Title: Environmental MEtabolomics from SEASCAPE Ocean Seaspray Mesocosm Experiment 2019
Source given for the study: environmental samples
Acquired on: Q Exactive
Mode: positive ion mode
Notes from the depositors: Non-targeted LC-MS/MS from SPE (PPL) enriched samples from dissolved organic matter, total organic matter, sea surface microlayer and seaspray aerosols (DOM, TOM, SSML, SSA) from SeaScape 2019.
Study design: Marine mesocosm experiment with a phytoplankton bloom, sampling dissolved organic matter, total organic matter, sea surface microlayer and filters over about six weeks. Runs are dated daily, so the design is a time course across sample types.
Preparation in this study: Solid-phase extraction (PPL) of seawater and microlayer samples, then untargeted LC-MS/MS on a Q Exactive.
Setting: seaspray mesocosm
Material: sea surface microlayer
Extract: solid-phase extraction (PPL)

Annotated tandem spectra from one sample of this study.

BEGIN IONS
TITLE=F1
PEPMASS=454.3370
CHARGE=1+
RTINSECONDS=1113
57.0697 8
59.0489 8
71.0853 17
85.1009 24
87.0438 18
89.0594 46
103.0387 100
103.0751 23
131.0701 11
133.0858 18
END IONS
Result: Ion C22H48NO8+, likely [M+NH4]+ of C22H44O8; structure open. Likely class: Carboxylic acids and derivatives. (p = 0.99).
Assigned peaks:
  57.0697 = C4H9+
  59.0489 = C3H7O+
  71.0853 = C5H11+
  85.1009 = C6H13+
  87.0438 = C4H7O2+
  89.0594 = C4H9O2+
  103.0387 = C4H7O3+
  103.0751 = C5H11O2+
  131.0701 = C6H11O3+
  133.0858 = C6H13O3+
Possible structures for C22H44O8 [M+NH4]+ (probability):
  0.24 CCCCCCCCCCOCCOCCOCCOCCOCCOCC(=O)O
  0.76 something else

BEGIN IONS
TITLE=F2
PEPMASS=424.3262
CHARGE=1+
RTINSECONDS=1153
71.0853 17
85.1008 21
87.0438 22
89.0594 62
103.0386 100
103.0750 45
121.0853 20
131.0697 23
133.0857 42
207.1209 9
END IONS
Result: Ion C21H46NO7+, likely [M+NH4]+ of C21H42O7; structure open. (p = 0.95).
Assigned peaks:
  71.0853 = C5H11+
  85.1008 = C6H13+
  87.0438 = C4H7O2+
  89.0594 = C4H9O2+
  103.0386 = C4H7O3+
  103.0750 = C5H11O2+
  121.0853 = C5H13O3+
  131.0697 = C6H11O3+
  133.0857 = C6H13O3+
Possible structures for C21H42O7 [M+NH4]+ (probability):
  0.50 CCCCCCCCCCCOCCOCCOCCOCCOCC(=O)O
  0.50 something else

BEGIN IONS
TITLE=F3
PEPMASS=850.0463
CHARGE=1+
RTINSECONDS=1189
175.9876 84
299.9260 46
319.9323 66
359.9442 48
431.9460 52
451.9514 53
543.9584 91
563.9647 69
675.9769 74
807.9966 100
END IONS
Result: Not annotated.

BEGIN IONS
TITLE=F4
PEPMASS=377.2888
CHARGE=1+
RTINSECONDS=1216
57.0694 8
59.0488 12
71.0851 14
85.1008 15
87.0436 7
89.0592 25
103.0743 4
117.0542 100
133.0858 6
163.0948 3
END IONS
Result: Ion C20H41O6+, likely [M+H]+ of C20H40O6; structure open. Likely class: Carboxylic acids and derivatives. (p = 0.99).
Assigned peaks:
  57.0694 = C4H9+
  59.0488 = C3H7O+
  71.0851 = C5H11+
  85.1008 = C6H13+
  87.0436 = C4H7O2+
  89.0592 = C4H9O2+
  103.0743 = C5H11O2+
  117.0542 = C5H9O3+
  133.0858 = C6H13O3+
Possible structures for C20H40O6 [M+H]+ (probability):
  0.15 CCCCCCCCCCCOCCOCCOCCOCC(=O)OC (in silico)
  0.85 something else

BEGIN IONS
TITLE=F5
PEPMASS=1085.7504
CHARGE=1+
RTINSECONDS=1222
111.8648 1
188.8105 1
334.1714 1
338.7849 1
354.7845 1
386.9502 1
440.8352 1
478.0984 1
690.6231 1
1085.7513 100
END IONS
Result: Not annotated.

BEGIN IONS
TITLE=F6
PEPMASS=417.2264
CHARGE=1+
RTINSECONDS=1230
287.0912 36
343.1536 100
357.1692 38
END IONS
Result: Composition C24H33O6+; not identified further. (p = 0.99).
Assigned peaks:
  287.0912 = C16H15O5+
  343.1536 = C20H23O5+
  357.1692 = C21H25O5+

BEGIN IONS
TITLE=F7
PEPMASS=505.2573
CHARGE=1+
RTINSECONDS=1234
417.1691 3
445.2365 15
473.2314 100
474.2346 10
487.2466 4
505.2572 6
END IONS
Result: Ion formula probably C31H37O6+. (p = 0.68).
Assigned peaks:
  445.2365 = C29H33O4+
  473.2314 = C30H33O5+
  487.2466 = C31H35O5+
  505.2572 = precursor

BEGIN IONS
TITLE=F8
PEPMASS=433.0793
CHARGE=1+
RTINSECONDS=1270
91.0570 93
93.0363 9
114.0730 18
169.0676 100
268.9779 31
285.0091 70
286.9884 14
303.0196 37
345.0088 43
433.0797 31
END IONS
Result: Unassigned.

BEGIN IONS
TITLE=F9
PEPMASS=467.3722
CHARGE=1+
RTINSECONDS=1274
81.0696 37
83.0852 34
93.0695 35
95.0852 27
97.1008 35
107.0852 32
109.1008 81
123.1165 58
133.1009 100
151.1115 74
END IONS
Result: Composition C28H51O5+; not identified further. (p = 0.91).
Assigned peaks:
  81.0696 = C6H9+
  83.0852 = C6H11+
  93.0695 = C7H9+
  95.0852 = C7H11+
  97.1008 = C7H13+
  107.0852 = C8H11+
  109.1008 = C8H13+
  123.1165 = C9H15+
  133.1009 = C10H13+
  151.1115 = C10H15O+

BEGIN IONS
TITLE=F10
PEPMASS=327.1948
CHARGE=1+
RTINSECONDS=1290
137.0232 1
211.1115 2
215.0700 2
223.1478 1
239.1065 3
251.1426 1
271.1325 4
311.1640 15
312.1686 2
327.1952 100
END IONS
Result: Composition C21H27O3+; not identified further. (p = 0.99).
Assigned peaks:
  137.0232 = C7H5O3+
  211.1115 = C15H15O+
  215.0700 = C13H11O3+
  223.1478 = C17H19+
  239.1065 = C16H15O2+
  251.1426 = C18H19O+
  271.1325 = C17H19O3+
  311.1640 = C20H23O3+
  327.1952 = precursor

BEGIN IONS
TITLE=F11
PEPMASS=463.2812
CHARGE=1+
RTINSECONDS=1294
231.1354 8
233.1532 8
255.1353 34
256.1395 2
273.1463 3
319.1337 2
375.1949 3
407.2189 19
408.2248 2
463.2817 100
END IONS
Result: Ion C28H40NaO4+, likely [M+Na]+ of C28H40O4; structure open. Likely class: Prenol lipids. (p = 0.98).
Assigned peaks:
  231.1354 = C13H20NaO2+
  233.1532 = C15H21O2+
  255.1353 = C15H20NaO2+
  273.1463 = C15H22NaO3+
  407.2189 = C24H32NaO4+
  463.2817 = precursor
Possible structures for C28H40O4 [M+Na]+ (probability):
  0.06 CCCCCC=CC(C)=CC=CC(=O)OC1CCC2C(O)c3occ(C)c3CC2(C)C1C
  0.06 CCCCCC=CC(C)=CC=CC(=O)OC1CCC2C(=O)C(=O)C(=C(C)C)CC2(C)C1C (in silico)
  0.88 something else

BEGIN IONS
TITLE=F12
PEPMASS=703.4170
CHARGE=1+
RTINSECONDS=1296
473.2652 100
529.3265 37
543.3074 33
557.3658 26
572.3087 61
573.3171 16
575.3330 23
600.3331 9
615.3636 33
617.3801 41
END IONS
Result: No annotation.

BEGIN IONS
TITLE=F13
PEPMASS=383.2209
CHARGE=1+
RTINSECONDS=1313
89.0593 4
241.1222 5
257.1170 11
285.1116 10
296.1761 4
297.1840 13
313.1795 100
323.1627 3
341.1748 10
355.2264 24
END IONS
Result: Ion formula probably C24H31O4+. (p = 0.70).
Assigned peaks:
  241.1222 = C16H17O2+
  257.1170 = C16H17O3+
  285.1116 = C17H17O4+
  297.1840 = C20H25O2+
  313.1795 = C20H25O3+
  341.1748 = C21H25O4+
  355.2264 = C23H31O3+

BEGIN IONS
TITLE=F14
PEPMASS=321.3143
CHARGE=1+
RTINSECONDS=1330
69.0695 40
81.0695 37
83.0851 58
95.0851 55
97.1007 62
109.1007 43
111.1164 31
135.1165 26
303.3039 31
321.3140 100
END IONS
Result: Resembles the [M+H-H2O]+ spectrum of FA 16:1 (m/z 237.2213); the precursor differs by +C6H12. (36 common, 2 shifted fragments) Ion formula C22H41O+. Probably C6H12 more (longer chain); the site is not known.
Assigned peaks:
  69.0695 = C5H9+
  81.0695 = C6H9+
  83.0851 = C6H11+
  95.0851 = C7H11+
  97.1007 = C7H13+
  109.1007 = C8H13+
  111.1164 = C8H15+
  135.1165 = C10H15+
  303.3039 = C22H39+
  321.3140 = precursor

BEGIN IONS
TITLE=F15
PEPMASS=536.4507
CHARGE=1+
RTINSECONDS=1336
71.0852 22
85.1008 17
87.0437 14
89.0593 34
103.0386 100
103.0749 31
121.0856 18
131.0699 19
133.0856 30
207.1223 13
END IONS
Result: Level 4: C29H58O7 | [M+NH4]+.
Assigned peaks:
  71.0852 = C5H11+
  85.1008 = C6H13+
  87.0437 = C4H7O2+
  103.0386 = C4H7O3+
  103.0749 = C5H11O2+
  121.0856 = C5H13O3+
  131.0699 = C6H11O3+
  207.1223 = C9H19O5+
